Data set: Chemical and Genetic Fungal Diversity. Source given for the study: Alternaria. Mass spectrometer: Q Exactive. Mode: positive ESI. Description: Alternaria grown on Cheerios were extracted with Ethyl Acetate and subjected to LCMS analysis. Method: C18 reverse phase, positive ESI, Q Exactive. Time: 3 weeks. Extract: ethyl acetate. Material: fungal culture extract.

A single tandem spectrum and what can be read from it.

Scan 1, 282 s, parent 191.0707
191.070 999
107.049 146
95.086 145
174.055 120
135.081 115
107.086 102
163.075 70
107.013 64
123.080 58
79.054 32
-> Composition C11H11O3+; not identified further.
Structure candidates, most likely first: Ethyl caffeate, CCOC(=O)C=Cc1ccc(O)c(O)c1 as [M+H-H2O]+ (0.14) | Methyl ferulate, COC(=O)C=Cc1ccc(O)c(OC)c1 as [M+H-H2O]+ (0.03) | Butyl gallate, CCCCOC(=O)c1cc(O)c(O)c(O)c1 as [M+H-2H2O]+ (0.03) | Altechromone A, Cc1cc(=O)c2c(C)cc(O)cc2o1 as [M+H]+ (0.03) | not listed (0.77)
Peaks: 79.054 C6H7+ | 107.049 C7H7O+ loss of C4H4O2 | 107.086 C8H11+ loss of C3O3 | 135.081 C9H11O+ loss of C2O2 | 163.075 C10H11O2+ loss of CO | 191.070 C11H11O3+ precursor
